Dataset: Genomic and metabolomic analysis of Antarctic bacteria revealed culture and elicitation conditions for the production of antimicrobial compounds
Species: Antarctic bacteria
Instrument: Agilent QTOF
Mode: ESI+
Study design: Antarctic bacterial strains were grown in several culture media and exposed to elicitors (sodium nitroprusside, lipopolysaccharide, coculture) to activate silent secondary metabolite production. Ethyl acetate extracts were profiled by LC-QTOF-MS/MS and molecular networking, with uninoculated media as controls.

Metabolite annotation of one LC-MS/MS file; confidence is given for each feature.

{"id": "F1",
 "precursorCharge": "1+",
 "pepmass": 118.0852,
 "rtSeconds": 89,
 "peakList": [[58.0639, 100, "C3H8N+ loss of C2H4O2"], [51.0217, 44, "C4H3+ loss of CH9NO2"], [89.0372, 30], [63.0175, 25], [64.9232, 13], [56.0459, 13], [50.0158, 10]]}
Assignment: Ion formula C5H12NO2+; adduct and structure open.

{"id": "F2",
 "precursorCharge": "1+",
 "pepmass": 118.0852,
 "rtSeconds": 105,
 "peakList": [[58.0640, 100, "C3H8N+ loss of C2H4O2"], [51.0237, 21, "C4H3+ loss of CH9NO2"], [50.0136, 15], [61.0069, 10], [63.0165, 10]]}
Assignment: Ion formula C5H12NO2+; adduct and structure open.

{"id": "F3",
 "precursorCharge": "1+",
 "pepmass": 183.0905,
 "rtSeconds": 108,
 "peakList": [[51.0218, 100, "C4H3+"], [80.0477, 64, "C5H6N+"], [77.0364, 51], [75.0243, 50], [53.0377, 41, "C4H5+"], [113.0381, 40, "C9H5+ loss of C3H6N2"], [63.0212, 37, "C5H3+"], [89.0386, 32, "C7H5+ loss of C5H6N2"], [127.0547, 30, "C10H7+ loss of C2H4N2"], [88.0331, 28], [139.0502, 28], [78.0456, 27], [141.0501, 26], [140.0489, 25, "C10H6N+ loss of C2H5N"], [90.0421, 24], [103.0323, 24], [102.0459, 23], [101.0356, 22]]}
Assignment: C12H11N2+; most likely C12H10N2 as [M+H]+. No structure assigned.
Ranked candidates for C12H10N2 [M+H]+: 5,10-dihydrophenazine, c1ccc2c(c1)Nc1ccccc1N2 0.25; 4-N-phenylcyclohexa-2,5-diene-1,4-diimine, N=C1C=CC(=Nc2ccccc2)C=C1 0.04; 9H-carbazol-3-amine, Nc1ccc2[nH]c3ccccc3c2c1 0.04; something else 0.67

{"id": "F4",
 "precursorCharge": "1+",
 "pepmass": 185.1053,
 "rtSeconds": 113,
 "peakList": [[80.0481, 100, "C5H6N+"], [65.0380, 66, "C5H5+"], [51.0228, 64, "C4H3+"], [139.0496, 57], [66.0458, 44], [140.0486, 35, "C10H6N+ loss of C2H7N"], [53.0388, 34, "C4H5+"], [107.0597, 33, "C6H7N2+ loss of C6H6"], [81.0519, 27], [64.0260, 26], [89.0385, 25, "C7H5+ loss of C5H8N2"], [63.0242, 21, "C5H3+"], [74.0138, 19], [127.0434, 17], [90.0408, 17], [72.9950, 16], [78.0394, 15], [52.0283, 15]]}
Assignment: C12H13N2+; most likely C12H12N2 as [M+H]+. No structure assigned.

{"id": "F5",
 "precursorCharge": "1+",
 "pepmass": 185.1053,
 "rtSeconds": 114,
 "peakList": [[80.0491, 100, "C5H6N+"], [51.0220, 47, "C4H3+"], [89.0370, 45, "C7H5+ loss of C5H8N2"], [53.0361, 40], [63.0216, 37, "C5H3+"], [54.0378, 36], [139.0524, 30, "C11H7+ loss of CH6N2"], [65.0390, 29, "C5H5+"], [77.0385, 20, "C6H5+"], [66.0326, 18, "C4H4N+"], [93.0557, 16], [115.0528, 14, "C9H7+ loss of C3H6N2"], [64.0262, 13], [91.0384, 12], [76.0267, 12], [62.0122, 12], [77.0256, 11], [81.0493, 11]]}
Assignment: C12H13N2+; most likely C12H12N2 as [M+H]+. No structure assigned.
Ranked candidates for C12H12N2 [M+H]+: N-Phenyl-1,4-benzenediamine, Nc1ccc(Nc2ccccc2)cc1 0.21; 2-N-phenylbenzene-1,2-diamine, Nc1ccccc1Nc1ccccc1 0.04; something else 0.75

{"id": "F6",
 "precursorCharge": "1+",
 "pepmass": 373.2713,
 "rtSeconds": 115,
 "peakList": [[55.0537, 100, "C4H7+"], [91.0526, 91, "C7H7+"], [79.0546, 80, "C6H7+"], [105.0680, 64, "C8H9+"], [67.0542, 34, "C5H7+"], [128.0610, 27], [77.0360, 27], [145.0977, 25], [95.0873, 22], [107.0829, 19], [117.0694, 18, "C9H9+"], [93.0688, 18, "C7H9+"], [131.0845, 18, "C10H11+"], [142.0742, 18], [181.0957, 18], [119.0827, 17], [157.0968, 17], [53.0368, 17, "C4H5+"]]}
Assignment: C24H37O3+; most likely C24H36O3 as [M+H]+. No structure assigned. Likely class: Steroids and steroid derivatives.

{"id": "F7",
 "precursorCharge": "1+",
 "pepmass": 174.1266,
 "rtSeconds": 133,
 "peakList": [[74.0144, 100], [77.0374, 87, "C6H5+ loss of C6H11N"], [51.0224, 34, "C4H3+"], [65.0372, 31, "C5H5+"], [91.0512, 30], [115.0536, 27, "C9H7+ loss of C3H9N"], [117.0552, 24], [75.0215, 23], [89.0366, 15], [90.0444, 14], [50.0165, 11], [101.0379, 9, "C8H5+ loss of C4H11N"], [127.0494, 8], [128.0627, 8], [63.0217, 8, "C5H3+"], [84.9808, 7], [140.0492, 7], [118.0628, 7]]}
Assignment: Ion formula C12H16N+; adduct and structure open.

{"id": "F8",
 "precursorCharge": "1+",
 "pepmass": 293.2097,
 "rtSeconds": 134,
 "peakList": [[79.0533, 100, "C6H7+"], [77.0380, 62, "C6H5+"], [91.0548, 61, "C7H7+"], [122.0705, 31], [121.0629, 21, "C8H9O+"], [65.0371, 19, "C5H5+"], [135.0774, 17], [81.0674, 17], [67.0538, 17, "C5H7+"], [53.0375, 14, "C4H5+"], [55.0537, 13, "C4H7+"], [103.0521, 13], [57.0331, 12, "C3H5O+"], [107.0489, 12, "C7H7O+"], [109.0639, 12, "C7H9O+"], [93.0689, 10, "C7H9+"], [69.0311, 9], [51.0216, 8, "C4H3+"]]}
Assignment: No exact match. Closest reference: Dihydrotestosterone, CC12CCC3C(CCC4CC(=O)CCC43C)C1CCC2O ([M+H]+ 291.2319), shifted by +1.9793 (+O -CH2). Formula C18H28O3, [M+H]+. Treat the relationship as a lead only.

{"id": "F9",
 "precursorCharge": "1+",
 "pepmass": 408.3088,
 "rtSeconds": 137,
 "peakList": [[105.0692, 100, "C8H9+"], [119.0844, 88, "C9H11+"], [81.0691, 84, "C6H9+"], [55.0549, 64, "C4H7+"], [67.0532, 59, "C5H7+"], [79.0534, 58, "C6H7+"], [93.0683, 53, "C7H9+"], [157.0988, 35], [145.0992, 33, "C11H13+"], [95.0858, 30, "C7H11+"], [91.0537, 29, "C7H7+"], [107.0843, 28, "C8H11+"], [171.1101, 25], [65.0395, 23, "C5H5+"], [143.0817, 23], [117.0664, 23], [130.0736, 22], [142.0771, 21]]}
Assignment: Ion formula C24H42NO4+; adduct and structure open.

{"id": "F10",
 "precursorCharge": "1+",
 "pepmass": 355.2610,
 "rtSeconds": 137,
 "peakList": [[91.0523, 100, "C7H7+"], [81.0695, 67, "C6H9+"], [77.0392, 66, "C6H5+"], [79.0535, 62, "C6H7+"], [105.0678, 58], [93.0666, 58], [55.0530, 51, "C4H7+"], [67.0534, 46, "C5H7+"], [107.0845, 36, "C8H11+"], [133.0999, 31, "C10H13+"], [117.0708, 30, "C9H9+"], [128.0610, 25], [119.0834, 21], [129.0685, 20, "C10H9+"], [168.0970, 19], [131.0806, 18], [121.1011, 17, "C9H13+"], [156.0934, 16]]}
Assignment: Ion formula C24H35O2+; adduct and structure open. Another ion of the same compound would help confirm this.

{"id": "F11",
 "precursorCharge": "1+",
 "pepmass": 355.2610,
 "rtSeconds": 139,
 "peakList": [[77.0378, 100, "C6H5+"], [79.0525, 83, "C6H7+"], [91.0540, 67, "C7H7+"], [93.0696, 59, "C7H9+"], [67.0529, 54, "C5H7+"], [81.0695, 51, "C6H9+"], [55.0523, 48], [105.0683, 43, "C8H9+"], [119.0810, 40], [143.0803, 38], [129.0688, 27, "C10H9+"], [115.0499, 26], [155.0852, 26, "C12H11+"], [191.0888, 26], [153.0643, 20], [121.0961, 20], [191.0753, 19], [53.0374, 19, "C4H5+"]]}
Assignment: Ion formula C24H35O2+; adduct and structure open. Another ion of the same compound would help confirm this.

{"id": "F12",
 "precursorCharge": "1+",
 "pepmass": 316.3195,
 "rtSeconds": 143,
 "peakList": [[57.0686, 100, "C4H9+"], [70.0631, 52], [60.0418, 17], [55.0527, 14, "C4H7+"], [68.0473, 12], [104.0505, 7], [58.0637, 6, "C3H8N+"], [88.0756, 4, "C4H10NO+"]]}
Assignment: Ion formula C19H42NO2+; adduct and structure open.

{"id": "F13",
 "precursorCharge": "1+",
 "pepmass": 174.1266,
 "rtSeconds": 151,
 "peakList": [[51.0226, 100, "C4H3+"], [77.0383, 54, "C6H5+ loss of C6H11N"], [89.0367, 54, "C7H5+ loss of C5H11N"], [65.0377, 47, "C5H5+"], [115.0527, 29, "C9H7+ loss of C3H9N"], [91.0526, 24, "C7H7+ loss of C5H9N"], [64.0277, 16], [78.0431, 12], [103.0538, 10, "C8H7+ loss of C4H9N"], [75.0194, 9], [90.0456, 9], [102.0392, 9], [116.0578, 8], [128.0531, 8], [127.0540, 8], [155.0768, 8], [118.0587, 7], [63.0231, 7, "C5H3+"]]}
Assignment: Ion formula C12H16N+; adduct and structure open.

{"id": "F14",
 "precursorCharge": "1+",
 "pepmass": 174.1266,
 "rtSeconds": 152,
 "peakList": [[77.0376, 100, "C6H5+ loss of C6H11N"], [65.0371, 48, "C5H5+"], [51.0216, 40, "C4H3+"], [89.0354, 38], [63.0227, 20, "C5H3+"], [91.0523, 18], [78.0405, 17], [115.0533, 16, "C9H7+ loss of C3H9N"], [75.0242, 14], [52.0268, 13], [62.0135, 12], [117.0537, 11], [126.0427, 11], [103.0557, 9], [130.0606, 8], [116.0577, 8], [102.0414, 7], [144.0802, 7, "C10H10N+ loss of C2H6"]]}
Assignment: Ion formula C12H16N+; adduct and structure open.

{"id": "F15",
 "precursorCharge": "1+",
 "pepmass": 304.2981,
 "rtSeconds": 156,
 "peakList": [[91.0538, 100, "C7H7+"], [65.0377, 44, "C5H5+"], [58.0645, 31, "C3H8N+"], [92.0560, 6], [55.0528, 3], [66.0395, 2], [176.8030, 2], [266.0112, 2]]}
Assignment: Ion formula C21H38N+; adduct and structure open.

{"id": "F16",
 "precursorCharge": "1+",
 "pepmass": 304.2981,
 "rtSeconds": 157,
 "peakList": [[91.0536, 100, "C7H7+"], [65.0370, 29, "C5H5+"], [58.0640, 26, "C3H8N+"], [92.0557, 11], [66.0390, 5], [63.0232, 2]]}
Assignment: Benzododecinium, CCCCCCCCCCCC[N+](C)(C)Cc1ccccc1 or a close isomer (C21H38N, [M]+).
Ranked candidates for C21H38N [M]+: Benzododecinium, CCCCCCCCCCCC[N+](C)(C)Cc1ccccc1 0.90; something else 0.10

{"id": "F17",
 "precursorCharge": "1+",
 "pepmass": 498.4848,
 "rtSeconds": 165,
 "peakList": [[57.0691, 100, "C4H9+"], [70.0638, 43], [55.0537, 32, "C4H7+"], [88.0731, 27], [71.0850, 20, "C5H11+"], [67.0539, 17, "C5H7+"], [85.1010, 11, "C6H13+"], [58.0751, 9], [69.0699, 9, "C5H9+"], [102.0904, 7], [140.0455, 7], [95.0836, 6, "C7H11+"], [58.0656, 6], [163.0843, 5], [81.0700, 5, "C6H9+"], [155.0557, 5], [68.0482, 4], [68.0561, 4]]}
Assignment: Ion formula C31H64NO3+; adduct and structure open.

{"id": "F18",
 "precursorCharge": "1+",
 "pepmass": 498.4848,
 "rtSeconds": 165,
 "peakList": [[57.0688, 100, "C4H9+"], [70.0645, 46], [88.0741, 36], [71.0844, 15, "C5H11+"], [95.0835, 14], [69.0683, 12, "C5H9+"], [102.0898, 10], [55.0532, 10, "C4H7+"], [81.0708, 7, "C6H9+"], [93.0693, 6, "C7H9+"], [67.0504, 6], [58.0730, 6], [105.0691, 6, "C8H9+"], [83.0829, 5], [159.0354, 5], [79.0554, 4, "C6H7+"], [89.0763, 4], [204.1243, 4]]}
Assignment: Ion formula C31H64NO3+; adduct and structure open.

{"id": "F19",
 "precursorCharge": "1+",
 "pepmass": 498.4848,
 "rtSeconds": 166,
 "peakList": [[57.0690, 100, "C4H9+"], [70.0640, 67], [71.0846, 41, "C5H11+"], [88.0762, 39], [55.0522, 22], [69.0686, 16, "C5H9+"], [73.0274, 16, "C3H5O2+"], [58.0644, 13], [81.0697, 11, "C6H9+"], [95.0846, 11, "C7H11+"], [68.0559, 9], [72.0787, 7], [106.0835, 7], [85.1014, 6, "C6H13+"], [203.1105, 6], [98.9846, 5], [55.0399, 5], [140.0447, 5]]}
Assignment: Ion formula C31H64NO3+; adduct and structure open.

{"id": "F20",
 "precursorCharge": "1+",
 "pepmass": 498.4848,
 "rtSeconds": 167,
 "peakList": [[57.0689, 100, "C4H9+"], [70.0642, 52], [71.0835, 28], [88.0751, 25], [55.0543, 8, "C4H7+"], [73.0273, 7, "C3H5O2+"], [106.0828, 6], [81.0667, 6], [95.0850, 5, "C7H11+"], [72.0874, 4], [382.1939, 4], [85.1015, 4], [58.0708, 4], [68.0530, 3], [176.1155, 3], [229.7571, 3], [318.1344, 2], [60.0797, 2]]}
Assignment: Ion formula C31H64NO3+; adduct and structure open.
